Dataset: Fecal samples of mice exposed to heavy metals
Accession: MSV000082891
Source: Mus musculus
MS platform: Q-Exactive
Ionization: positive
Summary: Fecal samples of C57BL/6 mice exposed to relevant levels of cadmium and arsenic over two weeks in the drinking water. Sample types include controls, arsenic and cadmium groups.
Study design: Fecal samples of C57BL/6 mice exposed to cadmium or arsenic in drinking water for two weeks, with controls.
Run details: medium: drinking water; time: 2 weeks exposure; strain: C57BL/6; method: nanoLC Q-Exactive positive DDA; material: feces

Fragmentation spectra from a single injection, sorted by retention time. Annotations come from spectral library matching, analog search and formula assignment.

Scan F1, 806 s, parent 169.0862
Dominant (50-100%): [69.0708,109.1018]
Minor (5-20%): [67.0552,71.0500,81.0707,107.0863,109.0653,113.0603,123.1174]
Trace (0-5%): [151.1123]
Level 3: related to FA 9:2, with +O -H2 (+13.9793 Da). Formula C9H12O3, [M+H]+. The formula is firmer than the structure.

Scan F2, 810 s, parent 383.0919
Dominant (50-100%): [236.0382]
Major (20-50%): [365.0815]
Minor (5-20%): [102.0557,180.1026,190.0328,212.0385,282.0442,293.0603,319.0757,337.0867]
C16H19N2O7S+; most likely C16H18N2O7S as [M+H]+. No structure assigned. Class: Carboxylic acids and derivatives. (p = 0.81)

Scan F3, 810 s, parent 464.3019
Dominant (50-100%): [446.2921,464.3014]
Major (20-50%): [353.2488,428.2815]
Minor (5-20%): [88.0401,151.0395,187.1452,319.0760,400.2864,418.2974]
The ion is C26H42NO6+. (p = 1.00)

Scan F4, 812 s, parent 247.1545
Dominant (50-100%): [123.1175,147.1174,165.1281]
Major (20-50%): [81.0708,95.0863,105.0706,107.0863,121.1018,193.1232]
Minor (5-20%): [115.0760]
Level 3: related to FA 12:2;O2, with +H2O (+18.0106 Da). Ion formula C12H23O5+. The link is tentative.

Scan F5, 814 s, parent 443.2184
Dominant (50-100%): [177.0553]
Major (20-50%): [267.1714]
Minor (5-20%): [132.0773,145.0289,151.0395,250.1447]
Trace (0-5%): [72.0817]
The ion is C24H31N2O6+. Class: Cinnamic acids and derivatives. (p = 0.95)

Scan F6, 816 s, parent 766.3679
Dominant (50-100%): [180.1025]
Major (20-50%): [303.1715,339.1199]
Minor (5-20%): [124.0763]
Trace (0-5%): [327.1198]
Unassigned.

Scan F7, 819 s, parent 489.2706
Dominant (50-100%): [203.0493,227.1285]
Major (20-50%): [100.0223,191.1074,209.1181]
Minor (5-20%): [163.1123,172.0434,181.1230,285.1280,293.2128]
The ion is C24H41O10+. (p = 1.00)

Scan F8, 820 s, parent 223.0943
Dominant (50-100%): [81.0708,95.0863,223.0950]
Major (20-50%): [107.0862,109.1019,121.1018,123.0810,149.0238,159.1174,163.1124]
The ion is C10H16NaO4+. This ion alone may not settle the call. (p = 0.97)

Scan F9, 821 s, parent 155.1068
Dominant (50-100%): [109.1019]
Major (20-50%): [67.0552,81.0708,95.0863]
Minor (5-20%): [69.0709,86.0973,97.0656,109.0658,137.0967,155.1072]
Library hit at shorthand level: FA 9:2 | C9H14O2 | [M+H]+. The chain is known only by its carbons and double bonds.

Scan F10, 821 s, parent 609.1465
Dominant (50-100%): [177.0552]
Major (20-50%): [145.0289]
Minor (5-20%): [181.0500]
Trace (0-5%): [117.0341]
Ion formula probably C27H29O16+. (p = 0.73)

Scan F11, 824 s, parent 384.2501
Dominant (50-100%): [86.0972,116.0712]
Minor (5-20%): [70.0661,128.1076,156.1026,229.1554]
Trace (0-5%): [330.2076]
C19H34N3O5+; most likely C19H33N3O5 as [M+H]+. No structure assigned. Class: Carboxylic acids and derivatives. (p = 0.99).
Structure candidates for C19H33N3O5 [M+H]+, most likely first: CCC(C)C(NC(C)=O)C(=O)NC(C(=O)N1CCCC1C(=O)O)C(C)CC (in silico), p=0.06; CCC(C)C(NC(C)=O)C(=O)NC(CC(C)C)C(=O)N1CCCC1C(=O)O (in silico), p=0.05; other, p=0.89

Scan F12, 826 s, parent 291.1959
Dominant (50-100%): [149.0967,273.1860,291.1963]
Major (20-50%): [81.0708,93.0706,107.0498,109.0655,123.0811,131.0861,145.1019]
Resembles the [M+H]+ spectrum of FA 18:4;O (m/z 293.2111); the precursor differs by -H2. So [M+H]+ of C18H26O3. Suggests two fewer hydrogens (one more ring or double bond). The formula is firmer than the structure.
